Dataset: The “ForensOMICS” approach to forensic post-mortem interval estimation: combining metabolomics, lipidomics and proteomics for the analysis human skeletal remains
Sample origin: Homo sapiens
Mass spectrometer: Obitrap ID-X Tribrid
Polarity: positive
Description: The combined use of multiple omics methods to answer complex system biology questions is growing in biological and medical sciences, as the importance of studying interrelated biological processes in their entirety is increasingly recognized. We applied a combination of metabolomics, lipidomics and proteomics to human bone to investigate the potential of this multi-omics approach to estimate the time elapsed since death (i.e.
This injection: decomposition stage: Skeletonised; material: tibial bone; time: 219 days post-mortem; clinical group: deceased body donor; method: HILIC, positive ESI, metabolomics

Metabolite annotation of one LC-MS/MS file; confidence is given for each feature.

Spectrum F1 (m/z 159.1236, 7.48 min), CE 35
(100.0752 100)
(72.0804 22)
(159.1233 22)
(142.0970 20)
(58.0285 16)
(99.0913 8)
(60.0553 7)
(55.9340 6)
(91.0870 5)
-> Likely formula C6H14N4O ([M+H]+, ion C6H15N4O+). Likely class: Carboxylic acids and derivatives. (p = 0.98).
Peak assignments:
  58.0285 C2H4NO+
  72.0804 C4H10N+
  91.0870 C3H11N2O+
  99.0913 C5H11N2+
  100.0752 C5H10NO+
  142.0970 C6H12N3O+
  159.1233 precursor
Ranked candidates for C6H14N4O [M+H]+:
  N-[4-(diaminomethylideneamino)butyl]formamide, N=C(N)NCCCCNC=O (in silico), p=0.16
  N=COCCCCNC(=N)N (in silico), p=0.03
  not listed, p=0.81

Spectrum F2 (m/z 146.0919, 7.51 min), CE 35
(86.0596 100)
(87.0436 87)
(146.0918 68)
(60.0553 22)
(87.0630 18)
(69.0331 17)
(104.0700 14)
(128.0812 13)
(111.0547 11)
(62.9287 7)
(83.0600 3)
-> Likely formula C5H11N3O2 ([M+H]+, ion C5H12N3O2+). (p = 0.99).
Peak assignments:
  69.0331 C4H5O+
  86.0596 C4H8NO+
  87.0436 C4H7O2+
  104.0700 C4H10NO2+
  111.0547 C5H7N2O+
  128.0812 C5H10N3O+
  146.0918 precursor
Ranked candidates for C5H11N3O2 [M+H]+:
  4-guanidinobutanoic acid, NC(N)=NCCCC(=O)O, p=0.40
  4-(hydrazinylmethylideneamino)butanoic acid, NN=CNCCCC(=O)O, p=0.09
  not listed, p=0.51

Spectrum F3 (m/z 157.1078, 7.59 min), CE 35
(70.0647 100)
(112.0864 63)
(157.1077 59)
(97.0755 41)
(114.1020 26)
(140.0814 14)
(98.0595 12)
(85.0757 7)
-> The ion is C6H13N4O+. Likely class: Carboxylic acids and derivatives. (p = 1.00).
Peak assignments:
  70.0647 C4H8N+
  85.0757 C4H9N2+
  97.0755 C5H9N2+
  98.0595 C5H8NO+
  112.0864 C5H10N3+
  114.1020 C5H12N3+
  140.0814 C6H10N3O+
  157.1077 precursor
Ranked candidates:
  Arginine, NC(N)=NCCCC(N)C(=O)O as [M+H-H2O]+, p=0.30
  1-carbamimidoylpyrrolidine-2-carboxamide, N=C(N)N1CCCC1C(N)=O as [M+H]+, p=0.07
  3-amino-2-oxopiperidine-1-carboximidamide, N=C(N)N1CCCC(N)C1=O as [M+H]+, p=0.06
  2-amino-4-(3-aminopropyl)-1,4-dihydroimidazol-5-one, NCCCC1N=C(N)NC1=O as [M+H]+, p=0.05
  not listed, p=0.52

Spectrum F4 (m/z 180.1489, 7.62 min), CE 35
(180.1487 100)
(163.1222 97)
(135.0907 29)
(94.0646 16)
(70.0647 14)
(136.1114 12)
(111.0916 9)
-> The ion is C10H18N3+. (p = 1.00).
Peak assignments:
  70.0647 C4H8N+
  94.0646 C6H8N+
  111.0916 C6H11N2+
  135.0907 C8H11N2+
  136.1114 C9H14N+
  163.1222 C10H15N2+
  180.1487 precursor

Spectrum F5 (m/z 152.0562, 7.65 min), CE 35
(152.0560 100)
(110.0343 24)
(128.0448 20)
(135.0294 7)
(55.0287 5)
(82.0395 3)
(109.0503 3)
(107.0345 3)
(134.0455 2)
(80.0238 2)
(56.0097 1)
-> The ion is C5H6N5O+. Likely class: Imidazopyrimidines. (p = 1.00).
Peak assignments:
  55.0287 C2H3N2+
  80.0238 C3H2N3+
  82.0395 C3H4N3+
  107.0345 C4H3N4+
  109.0503 C4H5N4+
  110.0343 C4H4N3O+
  134.0455 C5H4N5+
  135.0294 C5H3N4O+
  152.0560 precursor

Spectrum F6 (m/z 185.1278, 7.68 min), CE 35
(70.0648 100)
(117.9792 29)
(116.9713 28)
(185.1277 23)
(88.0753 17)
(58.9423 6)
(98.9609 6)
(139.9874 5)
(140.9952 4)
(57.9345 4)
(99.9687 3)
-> Likely formula C9H16N2O2 ([M+H]+, ion C9H17N2O2+). Likely class: Carboxylic acids and derivatives. (p = 0.95).
Peak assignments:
  70.0648 C4H8N+
  88.0753 C4H10NO+
  185.1277 precursor
Ranked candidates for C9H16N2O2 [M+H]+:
  morpholin-4-yl(pyrrolidin-2-yl)methanone, O=C(C1CCCN1)N1CCOCC1, p=0.28
  not listed, p=0.72

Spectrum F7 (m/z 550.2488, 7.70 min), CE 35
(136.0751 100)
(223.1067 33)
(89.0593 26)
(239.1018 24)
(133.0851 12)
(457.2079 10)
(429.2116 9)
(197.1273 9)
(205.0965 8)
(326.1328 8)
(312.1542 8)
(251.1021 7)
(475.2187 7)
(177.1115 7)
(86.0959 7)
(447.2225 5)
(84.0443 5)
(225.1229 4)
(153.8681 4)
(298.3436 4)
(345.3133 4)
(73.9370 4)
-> Likely formula C25H35N5O9 ([M+H]+, ion C25H36N5O9+). Likely class: Polypeptides. (p = 0.90).
Peak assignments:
  84.0443 C4H6NO+
  86.0959 C5H12N+
  89.0593 C4H9O2+
  133.0851 C6H13O3+
  136.0751 C8H10NO+
  177.1115 C8H17O4+
  197.1273 C10H17N2O2+
  205.0965 C11H13N2O2+
  223.1067 C11H15N2O3+
  225.1229 C11H17N2O3+
  239.1018 C11H15N2O4+
  251.1021 C12H15N2O4+
  312.1542 C14H22N3O5+
  326.1328 C14H20N3O6+
  429.2116 C22H29N4O5+
  447.2225 C22H31N4O6+

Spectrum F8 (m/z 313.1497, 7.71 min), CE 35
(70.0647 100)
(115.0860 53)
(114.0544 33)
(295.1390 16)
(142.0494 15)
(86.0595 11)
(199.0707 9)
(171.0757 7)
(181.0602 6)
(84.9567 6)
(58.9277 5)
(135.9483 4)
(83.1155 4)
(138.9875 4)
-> Likely formula C13H20N4O5 ([M+H]+, ion C13H21N4O5+). Likely class: Carboxylic acids and derivatives. (p = 1.00).
Peak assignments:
  70.0647 C4H8N+
  86.0595 C4H8NO+
  114.0544 C5H8NO2+
  115.0860 C5H11N2O+
  142.0494 C6H8NO3+
  171.0757 C7H11N2O3+
  181.0602 C8H9N2O3+
  199.0707 C8H11N2O4+
  295.1390 C13H19N4O4+
Ranked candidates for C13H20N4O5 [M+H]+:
  NC(=O)C1CCCN1C(=O)CNC(=O)C1CC(O)CN1C=O (in silico), p=0.20
  not listed, p=0.80

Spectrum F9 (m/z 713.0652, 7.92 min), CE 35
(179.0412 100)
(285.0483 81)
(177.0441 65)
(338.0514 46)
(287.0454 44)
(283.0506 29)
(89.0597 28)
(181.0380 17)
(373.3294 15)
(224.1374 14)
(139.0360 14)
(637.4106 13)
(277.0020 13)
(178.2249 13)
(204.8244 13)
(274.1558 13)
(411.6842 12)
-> Unassigned.

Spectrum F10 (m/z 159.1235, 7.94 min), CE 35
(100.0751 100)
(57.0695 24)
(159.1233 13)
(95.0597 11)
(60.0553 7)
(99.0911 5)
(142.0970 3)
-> Likely formula C6H14N4O ([M+H]+, ion C6H15N4O+). (p = 0.99).
Peak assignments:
  57.0695 C4H9+
  95.0597 C5H7N2+
  99.0911 C5H11N2+
  100.0751 C5H10NO+
  159.1233 precursor

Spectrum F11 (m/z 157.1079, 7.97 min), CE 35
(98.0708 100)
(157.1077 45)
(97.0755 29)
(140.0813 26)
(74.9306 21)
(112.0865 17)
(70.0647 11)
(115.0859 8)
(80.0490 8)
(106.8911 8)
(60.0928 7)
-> The ion is C6H13N4O+. (p = 0.99).
Peak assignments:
  70.0647 C4H8N+
  80.0490 C5H6N+
  97.0755 C5H9N2+
  98.0708 C4H8N3+
  112.0865 C5H10N3+
  115.0859 C5H11N2O+
  140.0813 C6H10N3O+
  157.1077 precursor
Ranked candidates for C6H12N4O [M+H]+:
  3-(4,5-dihydro-1H-imidazol-2-ylamino)propanamide, NC(=O)CCNC1=NCCN1, p=0.15
  NC(=O)CC1CCN=C(N)N1 (in silico), p=0.04
  NC(=O)CCN1CCN=C1N (in silico), p=0.04
  not listed, p=0.77

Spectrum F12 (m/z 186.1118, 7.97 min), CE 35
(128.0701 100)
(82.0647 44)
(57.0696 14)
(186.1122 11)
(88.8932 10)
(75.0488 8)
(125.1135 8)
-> The ion is C9H16NO3+. (p = 1.00).
Peak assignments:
  57.0696 C4H9+
  82.0647 C5H8N+
  128.0701 C6H10NO2+
  186.1122 precursor

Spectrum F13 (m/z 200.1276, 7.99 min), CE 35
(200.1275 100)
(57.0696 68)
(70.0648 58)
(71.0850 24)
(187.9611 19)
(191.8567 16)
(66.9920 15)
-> The ion is C10H18NO3+. Likely class: Carboxylic acids and derivatives. (p = 0.97).
Peak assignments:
  57.0696 C4H9+
  70.0648 C4H8N+
  71.0850 C5H11+
  200.1275 precursor

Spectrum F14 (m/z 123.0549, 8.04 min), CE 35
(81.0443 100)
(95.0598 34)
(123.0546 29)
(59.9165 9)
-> Likely formula C6H6N2O ([M+H]+, ion C6H7N2O+). (p = 0.94).
Peak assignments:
  81.0443 C4H5N2+
  95.0598 C5H7N2+
  123.0546 precursor
Ranked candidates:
  2-Acetylpyrazine, CC(=O)c1cnccn1 as [M+H]+, p=0.46
  imidazole propionate, O=C(O)CCc1c[nH]cn1 as [M+H-H2O]+, p=0.14
  1-pyrazin-2-ylethenol, C=C(O)c1cnccn1 as [M+H]+, p=0.09
  not listed, p=0.31

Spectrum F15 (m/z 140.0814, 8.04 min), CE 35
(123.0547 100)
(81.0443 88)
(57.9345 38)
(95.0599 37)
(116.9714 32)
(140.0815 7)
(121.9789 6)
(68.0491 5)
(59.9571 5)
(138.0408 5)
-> Likely formula C6H9N3O ([M+H]+, ion C6H10N3O+). (p = 0.98).
Peak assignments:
  68.0491 C4H6N+
  81.0443 C4H5N2+
  95.0599 C5H7N2+
  123.0547 C6H7N2O+
  140.0815 precursor
Ranked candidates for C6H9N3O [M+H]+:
  3-(1H-imidazol-5-yl)propanamide, NC(=O)CCc1cnc[nH]1, p=0.10
  not listed, p=0.90

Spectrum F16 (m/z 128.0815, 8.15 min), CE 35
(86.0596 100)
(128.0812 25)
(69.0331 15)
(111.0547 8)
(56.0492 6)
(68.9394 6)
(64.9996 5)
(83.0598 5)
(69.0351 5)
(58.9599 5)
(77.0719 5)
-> The ion is C5H10N3O+. (p = 1.00).
Peak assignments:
  56.0492 C3H6N+
  69.0331 C4H5O+
  83.0598 C4H7N2+
  86.0596 C4H8NO+
  111.0547 C5H7N2O+
  128.0812 precursor

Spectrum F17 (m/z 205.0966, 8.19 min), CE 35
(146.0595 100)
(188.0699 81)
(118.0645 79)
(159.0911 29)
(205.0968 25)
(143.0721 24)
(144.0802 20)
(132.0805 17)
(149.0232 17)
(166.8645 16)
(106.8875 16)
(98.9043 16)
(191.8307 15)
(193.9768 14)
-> Formula C11H12N2O2, ion [M+H]+. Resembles Tryptophan (O=C(O)C(N)Cc1c[nH]c2ccccc12) but not peak for peak; possibly an isomer.
Peak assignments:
  118.0645 C8H8N+
  132.0805 C9H10N+
  143.0721 C10H9N+•
  144.0802 C10H10N+
  146.0595 C9H8NO+
  159.0911 C10H11N2+
  188.0699 C11H10NO2+
  205.0968 precursor

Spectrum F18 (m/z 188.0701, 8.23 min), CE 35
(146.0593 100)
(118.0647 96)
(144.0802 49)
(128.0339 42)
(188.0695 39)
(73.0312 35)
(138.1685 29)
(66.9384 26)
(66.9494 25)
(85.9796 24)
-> The ion is C11H10NO2+. (p = 1.00).
Peak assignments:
  118.0647 C8H8N+
  144.0802 C10H10N+
  146.0593 C9H8NO+
  188.0695 precursor

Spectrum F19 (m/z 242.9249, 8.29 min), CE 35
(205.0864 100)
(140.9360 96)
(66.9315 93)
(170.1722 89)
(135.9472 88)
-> Not annotated.

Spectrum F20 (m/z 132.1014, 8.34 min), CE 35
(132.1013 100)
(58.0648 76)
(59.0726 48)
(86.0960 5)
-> The ion is C6H14NO2+. (p = 1.00).
Peak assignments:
  58.0648 C3H8N+
  86.0960 C5H12N+
  132.1013 precursor
Ranked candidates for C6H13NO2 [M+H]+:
  Alanine betaine, CC(C(=O)[O-])[N+](C)(C)C, p=0.27
  not listed, p=0.73
